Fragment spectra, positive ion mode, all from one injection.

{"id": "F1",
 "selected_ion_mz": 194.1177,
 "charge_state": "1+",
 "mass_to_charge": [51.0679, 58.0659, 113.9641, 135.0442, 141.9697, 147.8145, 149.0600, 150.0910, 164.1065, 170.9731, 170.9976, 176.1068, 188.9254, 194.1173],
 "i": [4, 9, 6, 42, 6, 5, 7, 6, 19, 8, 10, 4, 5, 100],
 "annotation": ["", "C3H8N+", "", "C8H7O2+ (loss of C3H9N)", "", "", "C9H9O2+ (loss of C2H7N)", "C9H12NO+ (loss of C2H4O)", "C10H14NO+ (loss of CH2O)", "", "", "C11H14NO+ (loss of H2O)", "", "C11H16NO2+ precursor"]}
Interpretation: C11H16NO2+; most likely C11H15NO2 as [M+H]+. No structure assigned. Observed at 3.3 min.

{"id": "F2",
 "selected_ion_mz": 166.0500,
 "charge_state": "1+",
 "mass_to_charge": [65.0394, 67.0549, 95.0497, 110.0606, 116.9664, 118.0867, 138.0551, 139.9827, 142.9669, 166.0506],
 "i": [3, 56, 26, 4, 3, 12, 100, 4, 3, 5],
 "annotation": ["", "C5H7+ (loss of C3HNO3)", "C6H7O+ (loss of C2HNO2)", "C6H8NO+ (loss of C2O2)", "", "", "C7H8NO2+ (loss of CO)", "", "", "C8H8NO3+ precursor"]}
Interpretation: Ion formula C8H8NO3+; adduct and structure open. Observed at 3.4 min.

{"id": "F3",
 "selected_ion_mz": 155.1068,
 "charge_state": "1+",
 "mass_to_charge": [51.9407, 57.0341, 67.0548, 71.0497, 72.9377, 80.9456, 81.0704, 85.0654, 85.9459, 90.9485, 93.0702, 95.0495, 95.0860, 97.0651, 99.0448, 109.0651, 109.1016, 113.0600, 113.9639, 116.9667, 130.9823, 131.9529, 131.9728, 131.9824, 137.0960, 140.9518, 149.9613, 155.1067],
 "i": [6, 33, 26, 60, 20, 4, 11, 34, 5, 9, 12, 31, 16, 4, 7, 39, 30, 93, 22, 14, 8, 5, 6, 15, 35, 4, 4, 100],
 "annotation": ["", "C3H5O+ (loss of C6H10O)", "C5H7+ (loss of C4H8O2)", "C4H7O+ (loss of C5H8O)", "", "", "C6H9+ (loss of C3H6O2)", "C5H9O+ (loss of C4H6O)", "", "", "C7H9+ (loss of C2H6O2)", "C6H7O+ (loss of C3H8O)", "C7H11+ (loss of C2H4O2)", "C6H9O+ (loss of C3H6O)", "C5H7O2+ (loss of C4H8)", "C7H9O+ (loss of C2H6O)", "C8H13+ (loss of CH2O2)", "C6H9O2+ (loss of C3H6)", "", "", "", "", "", "", "C9H13O+ (loss of H2O)", "", "", "C9H15O2+ precursor"]}
Interpretation: C9H15O2+; most likely C9H14O2 as [M+H]+. No structure assigned. Observed at 3.4 min.

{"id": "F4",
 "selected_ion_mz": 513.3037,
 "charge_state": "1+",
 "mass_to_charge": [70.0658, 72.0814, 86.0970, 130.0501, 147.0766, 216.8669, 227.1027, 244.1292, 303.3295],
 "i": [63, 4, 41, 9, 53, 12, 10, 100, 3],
 "annotation": ["C4H8N+", "", "C5H12N+", "C5H8NO3+", "C5H11N2O3+", "", "C10H15N2O4+", "C10H18N3O4+", ""]}
Interpretation: C23H41N6O7+; most likely C23H40N6O7 as [M+H]+. No structure assigned. Observed at 3.4 min.
Chance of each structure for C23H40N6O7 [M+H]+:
CC(C)CC(N)C(=O)NCC(=O)NC(C(=O)N1CCCC1C(=O)NC(CCC(N)=O)C(=O)O)C(C)C (in silico) 0.07
CC(C)CC(NC(=O)CN)C(=O)NC(C(=O)N1CCCC1C(=O)NC(CCC(N)=O)C(=O)O)C(C)C (in silico) 0.04
not listed 0.89

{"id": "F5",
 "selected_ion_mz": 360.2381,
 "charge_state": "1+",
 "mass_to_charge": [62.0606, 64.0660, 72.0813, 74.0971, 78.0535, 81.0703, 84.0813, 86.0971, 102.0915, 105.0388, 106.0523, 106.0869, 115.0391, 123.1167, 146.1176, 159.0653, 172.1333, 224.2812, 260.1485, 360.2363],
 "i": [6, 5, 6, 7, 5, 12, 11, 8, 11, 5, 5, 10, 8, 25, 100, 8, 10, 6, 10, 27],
 "annotation": ["C2H8NO+", "", "C4H10N+", "C4H12N+", "", "C6H9+", "C5H10N+", "C5H12N+", "C5H12NO+", "", "", "C4H12NO2+", "C5H7O3+", "C9H15+", "C7H16NO2+", "C7H11O4+", "C9H18NO2+", "", "", "C18H34NO6+ precursor"]}
Interpretation: C18H34NO6+; most likely C18H33NO6 as [M+H]+. No structure assigned. Observed at 3.5 min.
Chance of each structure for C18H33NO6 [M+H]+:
COC(=O)CCC(=O)OC1CC(C)(C)N(OCC(C)(C)O)C(C)(C)C1 0.04
CC(C)(O)CON1C(C)(C)CC(OC(=O)CCCC(=O)O)CC1(C)C 0.03
CC1(C)CC(O)CC(C)(C)N1CCOCCOC(=O)CCCC(=O)O (in silico) 0.03
not listed 0.90

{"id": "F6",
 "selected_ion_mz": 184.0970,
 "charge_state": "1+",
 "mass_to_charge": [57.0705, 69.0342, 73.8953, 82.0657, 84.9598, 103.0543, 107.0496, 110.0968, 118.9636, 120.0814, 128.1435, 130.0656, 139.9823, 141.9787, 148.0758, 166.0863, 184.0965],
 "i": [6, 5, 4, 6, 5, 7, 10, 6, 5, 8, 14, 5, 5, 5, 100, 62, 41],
 "annotation": ["C4H9+", "C4H5O+", "", "C5H8N+", "", "C8H7+ (loss of CH7NO3)", "C7H7O+ (loss of C2H7NO2)", "C7H12N+ (loss of C2H2O3)", "", "C8H10N+ (loss of CH2O2 + H2O)", "", "C9H8N+ (loss of 3 H2O)", "", "", "C9H10NO+ (loss of 2 H2O)", "C9H12NO2+ (loss of H2O)", "C9H14NO3+ precursor"]}
Interpretation: C9H14NO3+; most likely C9H13NO3 as [M+H]+. No structure assigned. Observed at 3.5 min.
Chance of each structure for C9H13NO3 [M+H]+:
7-methyl-6,7a-dihydro-5H-cyclopenta[c]pyridine-4a,5,7-triol, CC1(O)CC(O)C2(O)C=CN=CC12 0.06
4-(2-hydroxyethyl)-5-(hydroxymethyl)-2-methylpyridin-3-ol, Cc1ncc(CO)c(CCO)c1O 0.05
not listed 0.89

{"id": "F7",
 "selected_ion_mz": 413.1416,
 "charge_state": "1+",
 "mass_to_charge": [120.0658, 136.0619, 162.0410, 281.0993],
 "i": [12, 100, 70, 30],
 "annotation": ["C4H10NO3+ (*NC(C(=O)O)C(C)O)", "C5H6N5+ protonated adenine", "", ""]}
Interpretation: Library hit: N6-Threonylcarbamoyladenosine; C15H20N6O8; [M+H]+; CC(O)C(NC(=O)Nc1ncnc2c1ncn2C1OC(CO)C(O)C1O)C(=O)O. Belongs to Nucleosides, nucleotides, and analogues / Purine nucleosides. Observed at 3.5 min.

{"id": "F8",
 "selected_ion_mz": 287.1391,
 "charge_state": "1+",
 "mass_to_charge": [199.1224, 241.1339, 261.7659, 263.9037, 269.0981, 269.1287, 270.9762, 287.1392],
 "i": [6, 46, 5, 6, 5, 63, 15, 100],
 "annotation": ["", "C15H17N2O+ (loss of CH2O2)", "", "", "", "C16H17N2O2+ (loss of H2O)", "", "C16H19N2O3+ precursor"]}
Interpretation: C16H19N2O3+; most likely C16H18N2O3 as [M+H]+. No structure assigned. Observed at 3.5 min.

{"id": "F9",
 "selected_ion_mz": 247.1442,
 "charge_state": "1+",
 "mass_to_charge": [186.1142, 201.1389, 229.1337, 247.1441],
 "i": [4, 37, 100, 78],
 "annotation": ["", "C13H17N2+ (loss of CH2O2)", "C14H17N2O+ (loss of H2O)", "C14H19N2O2+ precursor"]}
Interpretation: Ion formula C14H19N2O2+; adduct and structure open. Observed at 3.6 min.

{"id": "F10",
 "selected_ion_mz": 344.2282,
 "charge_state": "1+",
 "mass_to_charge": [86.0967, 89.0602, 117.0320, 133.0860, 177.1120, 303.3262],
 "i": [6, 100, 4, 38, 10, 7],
 "annotation": ["", "C4H9O2+ (*CCOCCO)", "", "C6H13O3+ (*CCOCCOCCO)", "C8H17O4+ (*CCOCCOCCOCCO)", ""]}
Interpretation: [M+NH4]+ of C14H30O8: heptaethylene glycol, OCCOCCOCCOCCOCCOCCOCCO. Observed at 3.6 min.
Chance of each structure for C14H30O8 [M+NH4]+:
heptaethylene glycol, OCCOCCOCCOCCOCCOCCOCCO 0.93
not listed 0.07

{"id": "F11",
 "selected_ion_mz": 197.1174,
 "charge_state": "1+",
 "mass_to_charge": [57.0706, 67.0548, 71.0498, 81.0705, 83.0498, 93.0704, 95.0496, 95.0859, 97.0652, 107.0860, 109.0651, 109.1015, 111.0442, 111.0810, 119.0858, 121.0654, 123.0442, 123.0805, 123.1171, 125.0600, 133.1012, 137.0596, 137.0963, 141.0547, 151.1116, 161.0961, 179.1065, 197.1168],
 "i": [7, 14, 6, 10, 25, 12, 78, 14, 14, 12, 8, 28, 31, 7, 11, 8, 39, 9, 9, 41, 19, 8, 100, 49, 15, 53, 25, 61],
 "annotation": ["C4H9+", "C5H7+", "C4H7O+", "C6H9+", "C5H7O+", "C7H9+", "C6H7O+", "C7H11+", "C6H9O+", "C8H11+ (loss of C3H6O3)", "C7H9O+ (loss of C4H8O2)", "C8H13+ (loss of C3H4O3)", "C6H7O2+ (loss of C5H10O)", "C7H11O+ (loss of C4H6O2)", "C9H11+ (loss of C2H6O3)", "C8H9O+ (loss of C3H8O2)", "C7H7O2+ (loss of C4H10O)", "C8H11O+ (loss of C3H6O2)", "C9H15+ (loss of C2H2O3)", "C7H9O2+ (loss of C4H8O)", "C10H13+ (loss of CH2O2 + H2O)", "C8H9O2+ (loss of C3H8O)", "C9H13O+ (loss of C2H4O2)", "C7H9O3+ (loss of C4H8)", "C10H15O+ (loss of CH2O2)", "C11H13O+ (loss of 2 H2O)", "C11H15O2+ (loss of H2O)", "C11H17O3+ precursor"]}
Interpretation: Ion formula C11H17O3+; adduct and structure open. Observed at 3.6 min.

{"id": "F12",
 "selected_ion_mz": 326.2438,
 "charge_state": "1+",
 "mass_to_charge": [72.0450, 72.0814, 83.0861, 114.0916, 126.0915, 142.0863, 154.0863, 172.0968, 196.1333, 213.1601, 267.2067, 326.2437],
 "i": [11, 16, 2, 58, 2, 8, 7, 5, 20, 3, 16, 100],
 "annotation": ["C3H6NO+", "C4H10N+", "", "C6H12NO+", "C7H12NO+", "C7H12NO2+", "C8H12NO2+", "C8H14NO3+", "C11H18NO2+", "C11H21N2O2+", "C15H27N2O2+ (loss of C2H5NO)", "C17H32N3O3+ precursor"]}
Interpretation: C17H32N3O3+; most likely C17H31N3O3 as [M+H]+. No structure assigned. Observed at 3.7 min.

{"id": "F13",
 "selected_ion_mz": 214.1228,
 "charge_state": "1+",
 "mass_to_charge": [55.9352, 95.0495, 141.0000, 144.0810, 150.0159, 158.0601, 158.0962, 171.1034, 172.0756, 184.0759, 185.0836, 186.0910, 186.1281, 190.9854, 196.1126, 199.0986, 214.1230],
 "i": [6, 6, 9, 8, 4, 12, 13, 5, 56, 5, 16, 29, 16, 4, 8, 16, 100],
 "annotation": ["", "C6H7O+", "", "C10H10N+ (loss of C4H6O)", "", "C10H8NO+ (loss of C4H8)", "C11H12N+ (loss of C3H4O)", "", "C11H10NO+ (loss of C3H6)", "C12H10NO+ (loss of C2H6)", "C12H11NO+•", "C12H12NO+ (loss of C2H4)", "C13H16N+ (loss of CO)", "", "C14H14N+ (loss of H2O)", "", "C14H16NO+ precursor"]}
Interpretation: Ion formula C14H16NO+; adduct and structure open. Observed at 3.8 min.

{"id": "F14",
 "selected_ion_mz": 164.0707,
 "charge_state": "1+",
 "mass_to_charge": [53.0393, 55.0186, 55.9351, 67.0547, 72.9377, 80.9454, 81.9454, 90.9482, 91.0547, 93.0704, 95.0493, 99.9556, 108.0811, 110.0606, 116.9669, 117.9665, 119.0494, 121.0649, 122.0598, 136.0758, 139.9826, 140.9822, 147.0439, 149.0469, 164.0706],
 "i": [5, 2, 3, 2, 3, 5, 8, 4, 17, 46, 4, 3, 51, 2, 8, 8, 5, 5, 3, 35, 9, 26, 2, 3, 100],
 "annotation": ["C4H5+", "C3H3O+", "", "C5H7+ (loss of C4H3NO2)", "", "", "", "", "C7H7+ (loss of C2H3NO2)", "C7H9+ (loss of C2HNO2)", "C6H7O+ (loss of C3H3NO)", "", "C7H10N+ (loss of C2O2)", "C6H8NO+ (loss of C3H2O)", "", "", "C8H7O+ (loss of CH3NO)", "C8H9O+ (loss of HNCO)", "C7H8NO+ (loss of C2H2O)", "C8H10NO+ (loss of CO)", "", "", "", "", "C9H10NO2+ precursor"]}
Interpretation: Ion formula C9H10NO2+; adduct and structure open. Observed at 3.8 min.

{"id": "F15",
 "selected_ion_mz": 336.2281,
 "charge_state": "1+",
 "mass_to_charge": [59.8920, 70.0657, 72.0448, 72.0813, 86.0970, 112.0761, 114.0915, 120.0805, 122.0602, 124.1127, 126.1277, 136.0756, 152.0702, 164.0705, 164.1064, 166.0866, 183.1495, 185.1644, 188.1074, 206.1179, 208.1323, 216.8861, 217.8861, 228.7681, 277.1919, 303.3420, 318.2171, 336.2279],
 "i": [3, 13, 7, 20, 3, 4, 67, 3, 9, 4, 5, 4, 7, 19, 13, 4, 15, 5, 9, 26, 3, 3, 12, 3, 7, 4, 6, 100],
 "annotation": ["", "C4H8N+", "C3H6NO+", "C4H10N+", "C5H12N+", "C6H10NO+", "C6H12NO+", "C8H10N+", "C7H8NO+", "C8H14N+", "C8H16N+", "C8H10NO+", "C8H10NO2+", "C9H10NO2+", "", "C9H12NO2+", "C10H19N2O+", "C10H21N2O+", "C12H14NO+", "C12H16NO2+", "", "", "", "", "C16H25N2O2+ (loss of C2H5NO)", "", "", "C18H30N3O3+ precursor"]}
Interpretation: C18H30N3O3+; most likely C18H29N3O3 as [M+H]+. No structure assigned. Observed at 3.9 min.

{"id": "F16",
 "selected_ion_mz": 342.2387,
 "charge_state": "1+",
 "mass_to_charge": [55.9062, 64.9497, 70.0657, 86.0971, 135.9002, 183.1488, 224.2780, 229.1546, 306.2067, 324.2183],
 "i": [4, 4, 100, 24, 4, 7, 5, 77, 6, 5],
 "annotation": ["", "", "C4H8N+", "C5H12N+", "", "C10H19N2O+", "", "C11H21N2O3+", "", ""]}
Interpretation: [M+H]+ of C17H31N3O4: diprotin A, CCC(C)C(N)C(=O)N1CCCC1C(=O)NC(C(=O)O)C(C)CC, or an isomer much like it. Observed at 4.0 min.
Chance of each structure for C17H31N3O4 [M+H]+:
diprotin A, CCC(C)C(N)C(=O)N1CCCC1C(=O)NC(C(=O)O)C(C)CC 0.15
Leu-Pro-Ile, CCC(C)C(NC(=O)C1CCCN1C(=O)C(N)CC(C)C)C(=O)O 0.04
Ile-Pro-Leu, CCC(C)C(N)C(=O)N1CCCC1C(=O)NC(CC(C)C)C(=O)O 0.04
not listed 0.77

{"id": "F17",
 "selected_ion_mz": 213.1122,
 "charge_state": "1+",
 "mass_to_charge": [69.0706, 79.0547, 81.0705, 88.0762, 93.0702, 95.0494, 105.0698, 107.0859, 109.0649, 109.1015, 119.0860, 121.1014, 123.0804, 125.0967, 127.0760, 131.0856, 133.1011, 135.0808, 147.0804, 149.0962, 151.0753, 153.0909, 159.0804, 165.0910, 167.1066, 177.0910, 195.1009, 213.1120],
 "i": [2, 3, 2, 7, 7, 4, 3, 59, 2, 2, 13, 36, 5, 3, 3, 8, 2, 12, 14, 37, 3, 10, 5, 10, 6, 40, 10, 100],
 "annotation": ["C5H9+", "C6H7+", "C6H9+", "", "C7H9+", "C6H7O+", "C8H9+", "C8H11+", "", "", "C9H11+ (loss of C2H6O4)", "C9H13+ (loss of C2H4O4)", "C8H11O+ (loss of C3H6O3)", "C8H13O+ (loss of C3H4O3)", "C7H11O2+ (loss of C4H6O2)", "C10H11+ (loss of CH6O4)", "", "C9H11O+ (loss of C2H6O3)", "C10H11O+ (loss of CH6O3)", "C10H13O+ (loss of CH2O2 + H2O)", "C9H11O2+ (loss of C2H6O2)", "C9H13O2+ (loss of C2H4O2)", "C11H11O+ (loss of 3 H2O)", "C10H13O2+ (loss of CH4O2)", "C10H15O2+ (loss of CH2O2)", "C11H13O2+ (loss of 2 H2O)", "", "C11H17O4+ precursor"]}
Interpretation: C11H17O4+; most likely C11H16O4 as [M+H]+. No structure assigned. Observed at 4.0 min.

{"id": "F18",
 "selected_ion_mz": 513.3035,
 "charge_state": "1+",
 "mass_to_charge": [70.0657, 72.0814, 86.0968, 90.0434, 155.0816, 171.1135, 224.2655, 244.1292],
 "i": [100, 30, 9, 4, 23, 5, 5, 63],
 "annotation": ["C4H8N+", "C4H10N+", "C5H12N+", "", "C7H11N2O2+", "C8H15N2O2+", "", "C10H18N3O4+"]}
Interpretation: Ion formula C23H41N6O7+; adduct and structure open. Observed at 4.0 min.

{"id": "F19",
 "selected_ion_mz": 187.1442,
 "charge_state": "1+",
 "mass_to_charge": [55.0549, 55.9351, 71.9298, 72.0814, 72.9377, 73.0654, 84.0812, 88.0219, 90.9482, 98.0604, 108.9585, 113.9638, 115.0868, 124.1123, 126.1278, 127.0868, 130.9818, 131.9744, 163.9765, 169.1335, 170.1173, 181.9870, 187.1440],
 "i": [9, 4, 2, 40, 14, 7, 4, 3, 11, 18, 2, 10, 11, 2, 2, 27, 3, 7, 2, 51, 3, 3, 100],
 "annotation": ["C4H7+", "", "", "C4H10N+", "", "C4H9O+", "C5H10N+", "", "", "C5H8NO+ (loss of C4H11NO)", "", "", "C5H11N2O+ (loss of C4H8O)", "", "", "C6H11N2O+ (loss of C3H8O)", "", "", "", "C9H17N2O+ (loss of H2O)", "C9H16NO2+ (loss of NH3)", "", "C9H19N2O2+ precursor"]}
Interpretation: C9H19N2O2+; most likely C9H18N2O2 as [M+H]+. No structure assigned. Observed at 4.0 min.

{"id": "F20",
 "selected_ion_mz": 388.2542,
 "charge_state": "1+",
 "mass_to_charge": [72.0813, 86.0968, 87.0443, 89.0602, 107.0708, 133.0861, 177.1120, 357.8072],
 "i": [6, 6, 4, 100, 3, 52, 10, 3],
 "annotation": ["", "", "", "C4H9O2+ (*CCOCCO)", "", "C6H13O3+ (*CCOCCOCCO)", "C8H17O4+ (*CCOCCOCCOCCO)", ""]}
Interpretation: [M+NH4]+ of C16H34O9: Octaethylene glycol, OCCOCCOCCOCCOCCOCCOCCOCCO. Class: Organooxygen compounds. Observed at 4.0 min.
Chance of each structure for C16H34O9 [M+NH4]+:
Octaethylene glycol, OCCOCCOCCOCCOCCOCCOCCOCCO 0.91
not listed 0.09

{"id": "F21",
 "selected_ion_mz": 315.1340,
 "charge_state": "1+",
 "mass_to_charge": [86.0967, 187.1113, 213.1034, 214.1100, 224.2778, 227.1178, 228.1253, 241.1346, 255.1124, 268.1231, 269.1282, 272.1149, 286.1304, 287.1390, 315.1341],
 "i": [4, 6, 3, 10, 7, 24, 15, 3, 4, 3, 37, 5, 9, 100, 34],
 "annotation": ["C5H12N+", "", "", "", "", "C14H15N2O+ (loss of C3H4O3)", "", "", "", "", "", "", "", "C16H19N2O3+ (loss of CO)", "C17H19N2O4+ precursor"]}
Interpretation: C17H19N2O4+; most likely C17H18N2O4 as [M+H]+. No structure assigned. Observed at 4.0 min.
Chance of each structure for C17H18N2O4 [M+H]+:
C=CC1=C(C)C(=O)NC1=Cc1[nH]c(C=O)c(CCC(=O)O)c1C 0.14
C=CC1=C(C)C(=Cc2[nH]c(C=O)c(CCC(=O)O)c2C)NC1=O 0.06
not listed 0.80

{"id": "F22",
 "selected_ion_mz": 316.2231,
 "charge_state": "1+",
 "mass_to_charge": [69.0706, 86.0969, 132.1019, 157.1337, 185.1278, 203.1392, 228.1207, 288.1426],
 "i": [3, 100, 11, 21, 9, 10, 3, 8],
 "annotation": ["", "C5H12N+", "C6H14NO2+", "C8H17N2O+", "", "C9H19N2O3+", "", ""]}
Interpretation: C15H30N3O4+; most likely C15H29N3O4 as [M+H]+. No structure assigned. Observed at 4.1 min.
Chance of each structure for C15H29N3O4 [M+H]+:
Leu-Ala-Leu, CC(C)CC(N)C(=O)NC(C)C(=O)NC(CC(C)C)C(=O)O 0.13
not listed 0.87

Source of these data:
Organism: Synechococcus sp. PCC 7502
MS platform: Q Exactive HF
Extract: solid phase extraction
Material: culture supernatant
Setting: shaking flask culture
Title: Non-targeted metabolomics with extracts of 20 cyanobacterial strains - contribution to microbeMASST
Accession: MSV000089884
